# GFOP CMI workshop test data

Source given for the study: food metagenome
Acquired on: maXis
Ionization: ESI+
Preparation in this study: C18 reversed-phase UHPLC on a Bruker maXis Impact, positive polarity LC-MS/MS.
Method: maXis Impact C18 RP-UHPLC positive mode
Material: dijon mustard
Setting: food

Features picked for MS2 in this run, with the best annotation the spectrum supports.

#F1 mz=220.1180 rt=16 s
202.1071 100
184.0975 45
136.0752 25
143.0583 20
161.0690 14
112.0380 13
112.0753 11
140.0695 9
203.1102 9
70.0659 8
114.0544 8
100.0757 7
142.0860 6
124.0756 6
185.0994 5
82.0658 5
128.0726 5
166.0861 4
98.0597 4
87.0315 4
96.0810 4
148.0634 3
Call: C9H18NO5+; most likely C9H17NO5 as [M+H]+. No structure assigned. Likely class: Organooxygen compounds. (p = 0.99).
Annotated peaks: m/z 70.0659 C4H8N+; m/z 82.0658 C5H8N+; m/z 98.0597 C5H8NO+; m/z 100.0757 C5H10NO+; m/z 112.0380 C5H6NO2+; m/z 112.0753 C6H10NO+; m/z 114.0544 C5H8NO2+; m/z 124.0756 C7H10NO+ loss of C2H8O4; m/z 136.0752 C8H10NO+ loss of CH8O4; m/z 140.0695 C7H10NO2+ loss of C2H8O3; m/z 142.0860 C7H12NO2+ loss of C2H6O3; m/z 166.0861 C9H12NO2+ loss of 3 H2O; m/z 184.0975 C9H14NO3+ loss of 2 H2O; m/z 202.1071 C9H16NO4+ loss of H2O
Ranked candidates for C9H17NO5 [M+H]+: 3,4,5,6-tetrahydroxy-2-(prop-2-enylamino)hexanal, C=CCNC(C=O)C(O)C(O)C(O)CO (0.45); 6-(hydroxymethyl)-3-(prop-2-enylamino)oxane-2,4,5-triol, C=CCNC1C(O)OC(CO)C(O)C1O (0.16); 1,3,4,5-tetrahydroxy-6-(prop-2-enylamino)hexan-2-one, C=CCNCC(O)C(O)C(O)C(=O)CO (0.06); C=CCNCC1(O)OC(CO)C(O)C1O (0.06); 6-(hydroxymethyl)-1-prop-2-enylpiperidine-2,3,4,5-tetrol, C=CCN1C(O)C(O)C(O)C(O)C1CO (0.03); not listed (0.24)

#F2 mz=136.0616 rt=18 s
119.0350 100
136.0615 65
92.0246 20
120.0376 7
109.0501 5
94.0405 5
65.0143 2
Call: Ion formula C5H6N5+; adduct and structure open. Likely class: Imidazopyrimidines. (p = 1.00).
Annotated peaks: m/z 92.0246 C4H2N3+ loss of CH4N2; m/z 94.0405 C4H4N3+ loss of CH2N2; m/z 109.0501 C4H5N4+ loss of HCN; m/z 119.0350 C5H3N4+ loss of NH3; m/z 136.0615 C5H6N5+ (precursor)

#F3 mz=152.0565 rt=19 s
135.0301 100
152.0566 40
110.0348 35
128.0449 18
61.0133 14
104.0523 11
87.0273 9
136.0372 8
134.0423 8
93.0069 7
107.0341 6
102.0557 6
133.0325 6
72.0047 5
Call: Ion formula C5H6N5O+; adduct and structure open. Likely class: Imidazopyrimidines. (p = 1.00).
Annotated peaks: m/z 93.0069 C4HN2O+ loss of CH5N3; m/z 107.0341 C4H3N4+ loss of CH3NO; m/z 110.0348 C4H4N3O+ loss of CH2N2; m/z 135.0301 C5H3N4O+ loss of NH3; m/z 152.0566 C5H6N5O+ (precursor)

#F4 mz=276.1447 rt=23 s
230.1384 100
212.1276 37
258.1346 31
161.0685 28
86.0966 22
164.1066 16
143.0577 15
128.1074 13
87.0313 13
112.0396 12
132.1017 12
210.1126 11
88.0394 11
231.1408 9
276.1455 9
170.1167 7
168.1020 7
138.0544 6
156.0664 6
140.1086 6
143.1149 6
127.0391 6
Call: Ion formula C12H22NO6+; adduct and structure open. Likely class: Carboxylic acids and derivatives. (p = 1.00).
Annotated peaks: m/z 86.0966 C5H12N+; m/z 88.0394 C3H6NO2+; m/z 112.0396 C5H6NO2+; m/z 127.0391 C6H7O3+; m/z 128.1074 C7H14NO+; m/z 132.1017 C6H14NO2+; m/z 138.0544 C7H8NO2+; m/z 156.0664 C7H10NO3+; m/z 164.1066 C10H14NO+; m/z 168.1020 C9H14NO2+; m/z 170.1167 C9H16NO2+; m/z 210.1126 C11H16NO3+ loss of CH6O3; m/z 212.1276 C11H18NO3+ loss of CH2O2 + H2O; m/z 230.1384 C11H20NO4+ loss of CH2O2; m/z 258.1346 C12H20NO5+ loss of H2O; m/z 276.1455 C12H22NO6+ (precursor)

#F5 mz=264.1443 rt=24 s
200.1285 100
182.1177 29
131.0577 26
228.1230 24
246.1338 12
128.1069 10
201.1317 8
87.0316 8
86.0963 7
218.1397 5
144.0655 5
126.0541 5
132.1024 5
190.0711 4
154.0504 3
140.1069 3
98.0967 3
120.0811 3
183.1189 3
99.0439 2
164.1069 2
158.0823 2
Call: Level 3: related to the [M+H]+ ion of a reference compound, CC(C)(C)C(N)C(=O)OCC(=O)C(O)C(O)C(O)CO, with -CH2O (-30.0106 Da). 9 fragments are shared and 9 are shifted. Ion C11H22NO6+, neutral C11H21NO6. The link is tentative.
Annotated peaks: m/z 86.0963 C5H12N+; m/z 98.0967 C6H12N+; m/z 126.0541 C6H8NO2+; m/z 128.1069 C7H14NO+; m/z 132.1024 C6H14NO2+; m/z 140.1069 C8H14NO+; m/z 164.1069 C10H14NO+; m/z 182.1177 C10H16NO2+ loss of CH6O4; m/z 200.1285 C10H18NO3+ loss of CH2O2 + H2O; m/z 218.1397 C10H20NO4+ loss of CH2O2; m/z 228.1230 C11H18NO4+ loss of 2 H2O; m/z 246.1338 C11H20NO5+ loss of H2O

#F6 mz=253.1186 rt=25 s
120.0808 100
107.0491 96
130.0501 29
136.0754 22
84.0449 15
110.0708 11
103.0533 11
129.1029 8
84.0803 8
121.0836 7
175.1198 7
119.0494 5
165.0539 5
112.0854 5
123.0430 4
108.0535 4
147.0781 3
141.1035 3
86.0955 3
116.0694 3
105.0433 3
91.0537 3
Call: C12H17N2O4+; most likely C12H16N2O4 as [M+H]+. No structure assigned. (p = 0.93).
Annotated peaks: m/z 84.0449 C4H6NO+; m/z 84.0803 C5H10N+; m/z 103.0533 C8H7+; m/z 107.0491 C7H7O+; m/z 119.0494 C8H7O+; m/z 120.0808 C8H10N+; m/z 123.0430 C7H7O2+; m/z 129.1029 C6H13N2O+; m/z 130.0501 C5H8NO3+; m/z 136.0754 C8H10NO+; m/z 165.0539 C9H9O3+ loss of C3H8N2O

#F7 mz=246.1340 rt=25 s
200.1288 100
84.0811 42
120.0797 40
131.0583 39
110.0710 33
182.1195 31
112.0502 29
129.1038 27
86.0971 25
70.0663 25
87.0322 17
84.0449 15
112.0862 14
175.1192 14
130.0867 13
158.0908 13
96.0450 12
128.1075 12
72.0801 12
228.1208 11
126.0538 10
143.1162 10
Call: Ion formula C11H20NO5+; adduct and structure open. This ion alone may not settle the call. (p = 0.93).
Annotated peaks: m/z 70.0663 C4H8N+; m/z 72.0801 C4H10N+; m/z 84.0449 C4H6NO+; m/z 84.0811 C5H10N+; m/z 86.0971 C5H12N+; m/z 96.0450 C5H6NO+; m/z 120.0797 C8H10N+; m/z 126.0538 C6H8NO2+; m/z 128.1075 C7H14NO+; m/z 130.0867 C6H12NO2+; m/z 200.1288 C10H18NO3+ loss of CH2O2; m/z 228.1208 C11H18NO4+ loss of H2O

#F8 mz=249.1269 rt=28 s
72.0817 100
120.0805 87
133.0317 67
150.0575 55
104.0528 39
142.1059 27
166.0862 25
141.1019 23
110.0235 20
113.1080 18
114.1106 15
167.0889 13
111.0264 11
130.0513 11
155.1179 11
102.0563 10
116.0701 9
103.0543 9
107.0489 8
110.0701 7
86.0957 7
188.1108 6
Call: C10H21N2O3S+; most likely C10H20N2O3S as [M+H]+. No structure assigned. Likely class: Carboxylic acids and derivatives. (p = 0.97).
Annotated peaks: m/z 72.0817 C4H10N+; m/z 86.0957 C5H12N+; m/z 102.0563 C4H8NO2+; m/z 103.0543 C8H7+; m/z 104.0528 C4H10NS+; m/z 107.0489 C7H7O+; m/z 110.0235 C5H4NO2+; m/z 111.0264 C6H7S+; m/z 113.1080 C6H13N2+; m/z 116.0701 C5H10NO2+; m/z 120.0805 C8H10N+; m/z 130.0513 C5H8NO3+; m/z 133.0317 C5H9O2S+; m/z 141.1019 C7H13N2O+; m/z 150.0575 C5H12NO2S+ loss of C5H9NO; m/z 155.1179 C8H15N2O+ loss of C2H6O2S; m/z 166.0862 C9H12NO2+ loss of CH9NOS; m/z 188.1108 C9H18NOS+ loss of CH3NO2
